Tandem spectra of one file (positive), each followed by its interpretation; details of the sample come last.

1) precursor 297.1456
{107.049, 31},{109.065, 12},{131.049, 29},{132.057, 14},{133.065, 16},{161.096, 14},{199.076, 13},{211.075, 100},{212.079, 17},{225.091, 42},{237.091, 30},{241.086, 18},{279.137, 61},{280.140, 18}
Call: Ion C19H21O3+, likely [M+H]+ of C19H20O3; structure open. Confidence 0.97. Elutes at 180 s.
Candidates for C19H20O3 [M+H]+, with the chance of each: 0.06 Acerogenin L, O=C1CCCCc2ccc(cc2)Oc2cc(ccc2O)CC1; 0.04 Oc1ccc2cc1Oc1ccc(cc1)CCC(O)CCC=C2 (in silico); 0.90 not listed

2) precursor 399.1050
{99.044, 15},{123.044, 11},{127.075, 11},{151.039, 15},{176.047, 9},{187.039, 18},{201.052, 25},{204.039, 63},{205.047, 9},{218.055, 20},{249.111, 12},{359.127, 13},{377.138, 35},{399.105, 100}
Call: Ion C19H20NaO8+, likely [M+Na]+ of C19H20O8; structure open. Confidence 0.97. Elutes at 181 s.

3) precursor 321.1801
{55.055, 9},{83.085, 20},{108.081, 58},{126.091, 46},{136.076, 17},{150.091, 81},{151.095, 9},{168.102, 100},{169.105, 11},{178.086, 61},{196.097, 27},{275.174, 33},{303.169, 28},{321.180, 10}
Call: Ion C17H25N2O4+, likely [M+H]+ of C17H24N2O4; structure open. Confidence 0.92. Elutes at 182 s.

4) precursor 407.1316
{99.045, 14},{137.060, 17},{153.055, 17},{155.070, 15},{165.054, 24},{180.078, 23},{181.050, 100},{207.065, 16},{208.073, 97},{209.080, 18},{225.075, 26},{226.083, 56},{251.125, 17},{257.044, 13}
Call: Fragments: 225.075 C11H13O5+, 209.080 C11H13O4+, 181.050 C9H9O4+, 165.054 C9H9O3+. Ion C20H23O9+, likely [M+H]+ of C20H22O9; structure open. Confidence 0.96. Elutes at 183 s.
Candidates for C20H22O9 [M+H]+, with the chance of each: 0.13 COc1cc(C(=O)C(CO)Oc2c(OC)cc(C=O)cc2OC)cc(OC)c1O (in silico); 0.87 not listed

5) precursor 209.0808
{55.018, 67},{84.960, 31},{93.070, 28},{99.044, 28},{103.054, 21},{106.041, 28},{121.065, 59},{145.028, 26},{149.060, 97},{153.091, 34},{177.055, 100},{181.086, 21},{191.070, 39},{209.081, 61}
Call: Peaks explained: 191.070 C11H11O3+, 177.055 C10H9O3+, 153.091 C9H13O2+, 149.060 C9H9O2+, 121.065 C8H9O+, 55.018 C3H3O+. Ion formula C11H13O4+; adduct and structure open. Confidence 1.00. Elutes at 184 s.

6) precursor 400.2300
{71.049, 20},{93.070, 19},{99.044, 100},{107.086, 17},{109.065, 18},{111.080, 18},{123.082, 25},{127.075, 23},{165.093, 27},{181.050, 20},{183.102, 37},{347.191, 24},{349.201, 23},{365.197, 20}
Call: Fragments: 183.102 C10H15O3+, 181.050 C9H9O4+, 127.075 C7H11O2+, 99.044 C5H7O2+. Ion formula C20H34NO7+; adduct and structure open. Confidence 0.93. Elutes at 185 s.

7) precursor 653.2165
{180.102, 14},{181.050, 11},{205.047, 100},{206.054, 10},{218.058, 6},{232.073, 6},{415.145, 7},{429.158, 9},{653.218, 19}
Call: Ion C32H38NaO13+, likely [M+Na]+ of C32H38O13; structure open. Confidence 0.95. Elutes at 187 s.

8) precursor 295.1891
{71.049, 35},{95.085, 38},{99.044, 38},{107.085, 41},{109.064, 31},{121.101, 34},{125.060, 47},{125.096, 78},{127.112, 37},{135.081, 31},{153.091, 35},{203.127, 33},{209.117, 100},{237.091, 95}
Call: Ion formula C17H27O4+; adduct and structure open. Confidence 0.98. Elutes at 191 s.

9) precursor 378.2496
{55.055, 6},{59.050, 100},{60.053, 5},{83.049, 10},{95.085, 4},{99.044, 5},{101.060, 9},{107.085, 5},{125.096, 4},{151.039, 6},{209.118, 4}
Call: Fragment formulas: 101.060 C5H9O2+, 83.049 C5H7O+, 59.050 C3H7O+. Ion C18H36NO7+, likely [M+NH4]+ of C18H32O7; structure open. Confidence 0.98. Elutes at 191 s.

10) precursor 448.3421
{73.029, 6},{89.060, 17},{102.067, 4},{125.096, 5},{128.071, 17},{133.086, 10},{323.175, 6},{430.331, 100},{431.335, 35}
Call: Ion formula C27H46NO4+; adduct and structure open. Likely class: Steroids and steroid derivatives. Confidence 1.00. Elutes at 196 s.

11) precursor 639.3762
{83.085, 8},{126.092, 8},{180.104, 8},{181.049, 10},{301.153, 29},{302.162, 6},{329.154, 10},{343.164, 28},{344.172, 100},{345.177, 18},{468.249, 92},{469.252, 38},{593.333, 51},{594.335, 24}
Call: Ion C35H51N4O7+, likely [M+H]+ of C35H50N4O7; structure open. Likely class: Tetrapyrroles and derivatives. Confidence 0.90. Elutes at 197 s.

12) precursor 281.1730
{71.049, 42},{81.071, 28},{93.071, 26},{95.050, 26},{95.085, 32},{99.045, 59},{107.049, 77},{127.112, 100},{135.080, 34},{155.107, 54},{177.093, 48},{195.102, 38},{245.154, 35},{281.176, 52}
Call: Ion C16H25O4+, likely [M+H]+ of C16H24O4; structure open. Confidence 0.91. Elutes at 198 s.

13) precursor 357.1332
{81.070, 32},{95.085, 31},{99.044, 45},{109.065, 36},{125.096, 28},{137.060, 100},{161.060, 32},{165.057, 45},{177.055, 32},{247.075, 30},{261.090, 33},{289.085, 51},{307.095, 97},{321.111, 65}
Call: Ion formula C20H21O6+; adduct and structure open. Confidence 0.94. Elutes at 198 s.

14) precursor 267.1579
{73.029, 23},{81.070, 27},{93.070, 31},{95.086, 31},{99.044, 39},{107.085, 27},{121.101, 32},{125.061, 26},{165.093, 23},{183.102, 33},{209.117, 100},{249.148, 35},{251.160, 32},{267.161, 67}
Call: Ion formula C15H23O4+; adduct and structure open. Confidence 1.00. Elutes at 200 s.
Candidates, with the chance of each: 0.06 CC1=COC2OC3(C)CCC4C(C)CCC1C24OO3 as [M+H]+; 0.05 Dihydroartemisinin, CC1CCC2C(C)C(O)OC3OC4(C)CCC1C32OO4 as [M+H-H2O]+; 0.89 not listed

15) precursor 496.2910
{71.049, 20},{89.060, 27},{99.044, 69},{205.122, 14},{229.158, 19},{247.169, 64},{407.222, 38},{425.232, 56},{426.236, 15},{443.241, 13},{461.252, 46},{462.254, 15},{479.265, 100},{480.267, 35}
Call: Ion C26H42NO8+, likely [M+NH4]+ of C26H38O8; structure open. Confidence 0.97. Elutes at 200 s.

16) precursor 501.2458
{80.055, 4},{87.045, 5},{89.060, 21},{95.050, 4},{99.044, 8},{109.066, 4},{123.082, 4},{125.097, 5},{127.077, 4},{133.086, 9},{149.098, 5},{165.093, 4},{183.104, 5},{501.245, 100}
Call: Ion C26H38NaO8+, likely [M+Na]+ of C26H38O8; structure open. This ion alone may not settle the call. Confidence 0.91. Elutes at 200 s.

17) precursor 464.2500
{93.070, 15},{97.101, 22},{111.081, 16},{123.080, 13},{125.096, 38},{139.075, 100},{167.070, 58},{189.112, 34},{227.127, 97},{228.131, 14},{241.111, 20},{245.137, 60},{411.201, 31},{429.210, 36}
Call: Ion formula C21H38NO10+; adduct and structure open. Confidence 0.99. Elutes at 202 s.

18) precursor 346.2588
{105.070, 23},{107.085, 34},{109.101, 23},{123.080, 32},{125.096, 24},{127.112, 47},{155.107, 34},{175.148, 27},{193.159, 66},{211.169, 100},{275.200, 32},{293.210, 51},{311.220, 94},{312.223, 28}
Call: Ion C18H36NO5+, likely [M+NH4]+ of C18H32O5; structure open. Confidence 0.92. Elutes at 202 s.

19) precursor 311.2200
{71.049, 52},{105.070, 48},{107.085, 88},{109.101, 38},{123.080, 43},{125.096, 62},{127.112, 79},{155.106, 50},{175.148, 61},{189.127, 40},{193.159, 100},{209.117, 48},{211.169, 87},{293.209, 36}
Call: Ion formula C18H31O4+; adduct and structure open. Confidence 1.00. Elutes at 203 s.

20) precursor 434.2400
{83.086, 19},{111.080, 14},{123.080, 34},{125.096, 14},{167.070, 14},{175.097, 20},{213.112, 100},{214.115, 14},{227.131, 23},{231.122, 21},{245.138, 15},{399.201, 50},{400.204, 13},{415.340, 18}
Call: Ion formula C20H36NO9+; adduct and structure open. Confidence 0.99. Elutes at 206 s.

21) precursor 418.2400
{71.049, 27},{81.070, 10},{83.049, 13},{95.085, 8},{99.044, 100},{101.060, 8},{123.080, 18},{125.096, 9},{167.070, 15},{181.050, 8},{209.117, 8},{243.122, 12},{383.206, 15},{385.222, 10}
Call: Ion C20H36NO8+, likely [M+NH4]+ of C20H32O8; structure open. Confidence 0.90. Elutes at 207 s.

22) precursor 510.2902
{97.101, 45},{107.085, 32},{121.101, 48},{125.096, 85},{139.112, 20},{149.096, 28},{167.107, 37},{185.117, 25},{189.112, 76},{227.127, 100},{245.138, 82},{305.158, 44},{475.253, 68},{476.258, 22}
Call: Ion C23H44NO11+, likely [M+NH4]+ of C23H40O11; structure open. Confidence 1.00. Elutes at 208 s.

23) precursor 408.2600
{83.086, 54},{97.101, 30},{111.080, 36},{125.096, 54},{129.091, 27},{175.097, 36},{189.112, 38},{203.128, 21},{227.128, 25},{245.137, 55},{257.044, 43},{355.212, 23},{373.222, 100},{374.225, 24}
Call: Ion C19H38NO8+, likely [M+NH4]+ of C19H34O8; structure open. Confidence 0.98. Elutes at 210 s.

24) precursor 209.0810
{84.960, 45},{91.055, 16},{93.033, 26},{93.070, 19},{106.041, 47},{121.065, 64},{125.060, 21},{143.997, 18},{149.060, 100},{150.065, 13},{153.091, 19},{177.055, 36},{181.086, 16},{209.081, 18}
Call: Fragment formulas: 177.055 C10H9O3+, 149.060 C9H9O2+, 121.065 C8H9O+, 93.033 C6H5O+. Ion formula C11H13O4+; adduct and structure open. Confidence 1.00. Elutes at 212 s.

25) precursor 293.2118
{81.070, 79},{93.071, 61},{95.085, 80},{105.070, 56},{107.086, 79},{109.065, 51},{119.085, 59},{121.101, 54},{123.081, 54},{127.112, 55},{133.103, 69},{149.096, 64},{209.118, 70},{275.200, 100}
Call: Ion formula C18H29O3+; adduct and structure open. Confidence 1.00. Elutes at 213 s.

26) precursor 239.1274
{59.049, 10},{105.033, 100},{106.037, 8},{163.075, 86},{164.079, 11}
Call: Ion C13H19O4+, likely [M+H]+ of C13H18O4; structure open. Confidence 0.96. Elutes at 215 s.

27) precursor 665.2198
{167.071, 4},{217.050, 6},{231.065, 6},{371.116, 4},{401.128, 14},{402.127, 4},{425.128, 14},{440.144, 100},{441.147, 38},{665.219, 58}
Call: Ion C33H38NaO13+, likely [M+Na]+ of C33H38O13; structure open. Likely class: Furanoid lignans. Confidence 0.93. Elutes at 217 s.
Candidates for C33H38O13 [M+Na]+, with the chance of each: 0.23 HDPP-syringaresinol, COc1cc(C(=O)C(CO)Oc2c(OC)cc(C3OCC4C(c5cc(OC)c(O)c(OC)c5)OCC34)cc2OC)cc(OC)c1O (in silico); 0.77 not listed

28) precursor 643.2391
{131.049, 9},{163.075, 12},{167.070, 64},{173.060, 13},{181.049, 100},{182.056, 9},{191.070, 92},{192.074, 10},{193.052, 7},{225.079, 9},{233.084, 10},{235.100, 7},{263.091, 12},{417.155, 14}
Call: Ion C33H39O13+, likely [M+H]+ of C33H38O13; structure open. Confidence 0.88. Elutes at 217 s.

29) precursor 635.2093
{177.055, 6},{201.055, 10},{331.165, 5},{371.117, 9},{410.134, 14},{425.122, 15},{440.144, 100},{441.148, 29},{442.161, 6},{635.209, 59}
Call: Ion C32H36NaO12+, likely [M+Na]+ of C32H36O12; structure open. Likely class: Furanoid lignans. Confidence 0.96. Elutes at 218 s.
Candidates for C32H36O12 [M+Na]+, with the chance of each: 0.16 COc1cc(C(=O)C(CO)Oc2c(OC)cc(C3OCC4C(c5cc(OC)c(O)c(OC)c5)OCC34)cc2OC)ccc1O (in silico); 0.84 not listed

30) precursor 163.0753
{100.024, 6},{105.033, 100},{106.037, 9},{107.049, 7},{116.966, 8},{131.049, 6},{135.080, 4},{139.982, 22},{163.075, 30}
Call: Ion formula C10H11O2+; adduct and structure open. Confidence 1.00. Elutes at 221 s.
Candidates for C10H10O2 [M+H]+, with the chance of each: 0.48 Allyl benzoate, C=CCOC(=O)c1ccccc1; 0.17 Benzoylacetone, CC(=O)CC(=O)c1ccccc1; 0.35 not listed

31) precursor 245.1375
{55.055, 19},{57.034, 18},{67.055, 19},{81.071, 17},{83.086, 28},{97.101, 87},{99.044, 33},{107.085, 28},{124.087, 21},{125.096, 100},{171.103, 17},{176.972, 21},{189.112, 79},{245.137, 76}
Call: Ion formula C12H21O5+; adduct and structure open. Confidence 1.00. Elutes at 222 s.

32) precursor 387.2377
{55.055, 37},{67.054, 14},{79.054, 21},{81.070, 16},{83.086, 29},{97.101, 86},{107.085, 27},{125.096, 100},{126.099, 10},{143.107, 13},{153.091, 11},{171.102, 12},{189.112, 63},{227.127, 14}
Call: Ion formula C20H35O7+; adduct and structure open. Confidence 1.00. Elutes at 223 s.

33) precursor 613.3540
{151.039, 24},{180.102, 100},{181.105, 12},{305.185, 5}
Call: Ion formula C33H49N4O7+; adduct and structure open. Confidence 0.92. Elutes at 224 s.

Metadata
Organism or sample type: Homo sapiens
MS platform: Q Exactive
Preparation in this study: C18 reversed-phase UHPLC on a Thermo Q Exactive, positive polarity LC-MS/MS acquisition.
Method: C18 RP-UHPLC, positive mode, Q Exactive
Material: feces
Project: ONR HumanStudy
Tags: Sleep
